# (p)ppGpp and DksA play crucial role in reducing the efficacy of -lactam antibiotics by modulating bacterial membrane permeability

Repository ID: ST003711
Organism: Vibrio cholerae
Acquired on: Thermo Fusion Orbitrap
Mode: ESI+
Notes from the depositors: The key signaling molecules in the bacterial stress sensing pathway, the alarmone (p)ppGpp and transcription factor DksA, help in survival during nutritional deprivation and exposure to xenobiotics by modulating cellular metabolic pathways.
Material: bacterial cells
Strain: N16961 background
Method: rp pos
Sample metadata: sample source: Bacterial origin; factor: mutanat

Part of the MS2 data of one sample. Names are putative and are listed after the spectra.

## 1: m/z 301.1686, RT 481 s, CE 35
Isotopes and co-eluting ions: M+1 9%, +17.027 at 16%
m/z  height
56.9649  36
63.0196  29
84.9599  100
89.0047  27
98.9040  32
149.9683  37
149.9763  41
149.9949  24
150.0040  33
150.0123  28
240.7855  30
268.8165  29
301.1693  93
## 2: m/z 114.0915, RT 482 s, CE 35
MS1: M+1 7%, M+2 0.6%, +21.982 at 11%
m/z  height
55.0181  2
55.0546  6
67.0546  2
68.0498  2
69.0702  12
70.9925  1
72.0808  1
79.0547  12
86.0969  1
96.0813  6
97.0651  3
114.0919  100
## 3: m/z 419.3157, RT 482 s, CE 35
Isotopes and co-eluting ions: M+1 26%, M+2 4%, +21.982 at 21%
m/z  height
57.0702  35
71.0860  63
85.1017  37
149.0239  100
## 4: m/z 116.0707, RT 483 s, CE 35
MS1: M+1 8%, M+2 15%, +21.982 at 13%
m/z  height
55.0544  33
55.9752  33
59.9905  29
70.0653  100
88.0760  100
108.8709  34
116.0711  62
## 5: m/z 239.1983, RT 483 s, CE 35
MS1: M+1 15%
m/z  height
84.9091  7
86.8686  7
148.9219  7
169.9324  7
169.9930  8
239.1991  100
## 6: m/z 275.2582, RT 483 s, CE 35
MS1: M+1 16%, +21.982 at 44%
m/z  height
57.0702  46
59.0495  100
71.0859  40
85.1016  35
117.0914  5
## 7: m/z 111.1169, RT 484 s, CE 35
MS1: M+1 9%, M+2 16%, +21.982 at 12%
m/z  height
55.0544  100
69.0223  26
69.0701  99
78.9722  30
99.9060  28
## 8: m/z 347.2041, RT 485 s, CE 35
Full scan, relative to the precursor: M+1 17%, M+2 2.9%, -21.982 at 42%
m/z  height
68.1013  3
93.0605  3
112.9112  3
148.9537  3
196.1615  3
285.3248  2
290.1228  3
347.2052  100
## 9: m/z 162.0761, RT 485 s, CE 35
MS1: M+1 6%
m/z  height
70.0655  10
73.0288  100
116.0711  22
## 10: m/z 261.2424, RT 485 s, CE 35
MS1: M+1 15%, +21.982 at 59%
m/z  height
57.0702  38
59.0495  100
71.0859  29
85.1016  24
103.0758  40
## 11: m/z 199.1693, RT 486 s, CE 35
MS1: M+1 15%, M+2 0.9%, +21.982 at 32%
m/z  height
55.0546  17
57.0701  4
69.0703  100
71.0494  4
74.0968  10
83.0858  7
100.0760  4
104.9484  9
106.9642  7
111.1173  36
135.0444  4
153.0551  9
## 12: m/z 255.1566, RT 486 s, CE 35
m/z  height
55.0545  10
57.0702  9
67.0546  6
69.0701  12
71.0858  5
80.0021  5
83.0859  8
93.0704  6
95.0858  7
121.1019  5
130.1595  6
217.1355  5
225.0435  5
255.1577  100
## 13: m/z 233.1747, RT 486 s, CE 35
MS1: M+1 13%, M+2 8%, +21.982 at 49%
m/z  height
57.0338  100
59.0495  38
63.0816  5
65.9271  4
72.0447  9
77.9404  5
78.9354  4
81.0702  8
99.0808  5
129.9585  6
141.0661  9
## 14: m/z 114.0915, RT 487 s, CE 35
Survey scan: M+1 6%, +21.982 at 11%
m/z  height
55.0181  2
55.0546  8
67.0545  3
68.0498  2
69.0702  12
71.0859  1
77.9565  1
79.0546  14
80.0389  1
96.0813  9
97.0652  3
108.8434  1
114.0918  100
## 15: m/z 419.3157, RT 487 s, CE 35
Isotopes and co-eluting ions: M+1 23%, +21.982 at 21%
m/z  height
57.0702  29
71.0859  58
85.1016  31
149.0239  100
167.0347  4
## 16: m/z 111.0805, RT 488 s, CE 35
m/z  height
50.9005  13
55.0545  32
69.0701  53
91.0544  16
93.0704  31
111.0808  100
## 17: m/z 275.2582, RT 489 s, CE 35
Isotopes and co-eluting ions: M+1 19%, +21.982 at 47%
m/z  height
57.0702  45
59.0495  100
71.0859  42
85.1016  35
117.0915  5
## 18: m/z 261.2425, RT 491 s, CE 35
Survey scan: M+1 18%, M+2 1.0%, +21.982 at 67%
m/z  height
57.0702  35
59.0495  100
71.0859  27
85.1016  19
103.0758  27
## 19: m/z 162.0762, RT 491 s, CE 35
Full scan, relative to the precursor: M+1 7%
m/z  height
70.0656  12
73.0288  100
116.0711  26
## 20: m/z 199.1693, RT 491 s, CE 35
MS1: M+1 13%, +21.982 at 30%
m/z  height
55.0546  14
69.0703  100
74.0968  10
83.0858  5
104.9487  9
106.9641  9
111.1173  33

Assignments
1 (301.1686): No confident match or formula.
2 (114.0915): Ion formula C6H12NO+; adduct and structure open. Confidence 1.00.
Peak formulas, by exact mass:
55.0181 = C3H3O+ loss of C3H9N
55.0546 = C4H7+ loss of C2H5NO
67.0546 = C5H7+ loss of CH5NO
68.0498 = C4H6N+ loss of C2H6O
69.0702 = C5H9+ loss of CH3NO
72.0808 = C4H10N+ loss of C2H2O
79.0547 = C6H7+ loss of H2O + NH3
86.0969 = C5H12N+ loss of CO
96.0813 = C6H10N+ loss of H2O
97.0651 = C6H9O+ loss of NH3
114.0919 = C6H12NO+ precursor
3 (419.3157): Ion C26H43O4+; neutral C26H42O4, RDBE 6; structure open.
Peak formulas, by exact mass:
57.0702 = C4H9+
71.0860 = C5H11+
85.1017 = C6H13+
149.0239 = C8H5O3+
4 (116.0707): Ion formula C5H10NO2+; adduct and structure open. Confidence 0.99.
Peak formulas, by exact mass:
55.0544 = C4H7+ loss of CH3NO2
70.0653 = C4H8N+ loss of CH2O2
88.0760 = C4H10NO+ loss of CO
116.0711 = C5H10NO2+ precursor
Ranked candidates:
N-Formylmorpholine, O=CN1CCOCC1 as [M+H]+ 0.09
N-Lactoyl ethanolamine, CC(O)C(=O)NCCO as [M+H-H2O]+ 0.07
none of these 0.84
5 (239.1983): Unassigned.
6 (275.2582): C16H35O3+; most likely C16H34O3 as [M+H]+. No structure assigned.
Peak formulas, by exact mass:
57.0702 = C4H9+
59.0495 = C3H7O+
71.0859 = C5H11+
85.1016 = C6H13+
117.0914 = C6H13O2+
Ranked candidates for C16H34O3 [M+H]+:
1-(1-decoxypropan-2-yloxy)propan-2-ol, CCCCCCCCCCOCC(C)OCC(C)O 0.11
CC(C)CCCC(C)CCOCC(C)OCC(C)O (in silico) 0.08
none of these 0.81
7 (111.1169): Ion formula C8H15+; adduct and structure open.
Peak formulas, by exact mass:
55.0544 = C4H7+ loss of C4H8
69.0701 = C5H9+ loss of C3H6
8 (347.2041): Unassigned.
9 (162.0761): Ion formula C6H12NO4+; adduct and structure open. Confidence 0.99.
Peak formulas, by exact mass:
70.0655 = C4H8N+ loss of C2H4O4
73.0288 = C3H5O2+ loss of C3H7NO2
116.0711 = C5H10NO2+ loss of CH2O2
10 (261.2424): C15H33O3+; most likely C15H32O3 as [M+H]+. No structure assigned. Class: Organooxygen compounds. Confidence 0.97.
Peak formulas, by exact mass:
57.0702 = C4H9+
59.0495 = C3H7O+
71.0859 = C5H11+
85.1016 = C6H13+
103.0758 = C5H11O2+
Ranked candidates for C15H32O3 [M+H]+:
1-[2-(2-methoxyethoxy)ethoxy]decane, CCCCCCCCCCOCCOCCOC 0.45
none of these 0.55
11 (199.1693): Ion formula C12H23O2+; adduct and structure open. Confidence 1.00.
Peak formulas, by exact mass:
55.0546 = C4H7+
57.0701 = C4H9+
69.0703 = C5H9+
71.0494 = C4H7O+
83.0858 = C6H11+
111.1173 = C8H15+ loss of C4H8O2
12 (255.1566): Ion formula C12H24NaO4+; adduct and structure open. This ion alone may not settle the call. Confidence 0.96.
Peak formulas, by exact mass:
55.0545 = C4H7+
57.0702 = C4H9+
67.0546 = C5H7+
69.0701 = C5H9+
71.0858 = C5H11+
83.0859 = C6H11+
93.0704 = C7H9+
95.0858 = C7H11+
121.1019 = C9H13+
255.1577 = C12H24NaO4+ precursor
13 (233.1747): Ion formula C12H25O4+; adduct and structure open. Confidence 0.98.
Peak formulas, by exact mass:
57.0338 = C3H5O+
59.0495 = C3H7O+
81.0702 = C6H9+
99.0808 = C6H11O+
Ranked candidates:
C=CCOCC(C)OCC(C)OCC(C)O as [M+H]+ 0.05
Tetrapropylene glycol, CC(O)COC(C)COC(C)COC(C)CO as [M+H-H2O]+ 0.05
none of these 0.90
14 (114.0915): Ion formula C6H12NO+; adduct and structure open. Confidence 1.00.
Peak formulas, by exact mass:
55.0181 = C3H3O+ loss of C3H9N
55.0546 = C4H7+ loss of C2H5NO
67.0545 = C5H7+ loss of CH5NO
68.0498 = C4H6N+ loss of C2H6O
69.0702 = C5H9+ loss of CH3NO
71.0859 = C5H11+ loss of HNCO
79.0546 = C6H7+ loss of H2O + NH3
96.0813 = C6H10N+ loss of H2O
97.0652 = C6H9O+ loss of NH3
114.0918 = C6H12NO+ precursor
15 (419.3157): Ion C26H43O4+; neutral C26H42O4, RDBE 6; structure open.
Peak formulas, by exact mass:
57.0702 = C4H9+
71.0859 = C5H11+
85.1016 = C6H13+
149.0239 = C8H5O3+
167.0347 = C8H7O4+
16 (111.0805): Ion formula C7H11O+; adduct and structure open.
Peak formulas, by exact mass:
55.0545 = C4H7+ loss of C3H4O
69.0701 = C5H9+ loss of C2H2O
93.0704 = C7H9+ loss of H2O
111.0808 = C7H11O+ precursor
Ranked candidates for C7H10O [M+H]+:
3,5-dimethylcyclopenta-1,4-dien-1-ol, CC1=CC(C)C=C1O 0.13
1-(2-methyl-2-bicyclo[1.1.0]butanyl)ethanone, CC(=O)C1(C)C2CC21 0.06
4,5-dimethylcyclopenta-1,3-dien-1-ol, CC1=CC=C(O)C1C 0.04
none of these 0.77
17 (275.2582): C16H35O3+; most likely C16H34O3 as [M+H]+. No structure assigned. Confidence 0.99.
Peak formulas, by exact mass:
57.0702 = C4H9+
59.0495 = C3H7O+
71.0859 = C5H11+
85.1016 = C6H13+
117.0915 = C6H13O2+
Ranked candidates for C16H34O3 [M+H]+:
1-(1-decoxypropan-2-yloxy)propan-2-ol, CCCCCCCCCCOCC(C)OCC(C)O 0.11
CC(C)CCCC(C)CCOCC(C)OCC(C)O (in silico) 0.08
none of these 0.81
18 (261.2425): C15H33O3+; most likely C15H32O3 as [M+H]+. No structure assigned.
Peak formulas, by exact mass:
57.0702 = C4H9+
59.0495 = C3H7O+
71.0859 = C5H11+
85.1016 = C6H13+
103.0758 = C5H11O2+
Ranked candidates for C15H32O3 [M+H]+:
1-[2-(2-methoxyethoxy)ethoxy]decane, CCCCCCCCCCOCCOCCOC 0.45
none of these 0.55
19 (162.0762): Ion formula C6H12NO4+; adduct and structure open.
Peak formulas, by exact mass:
70.0656 = C4H8N+ loss of C2H4O4
73.0288 = C3H5O2+ loss of C3H7NO2
116.0711 = C5H10NO2+ loss of CH2O2
20 (199.1693): Ion formula C12H23O2+; adduct and structure open. Confidence 1.00.
Peak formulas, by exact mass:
55.0546 = C4H7+
69.0703 = C5H9+
83.0858 = C6H11+
111.1173 = C8H15+ loss of C4H8O2
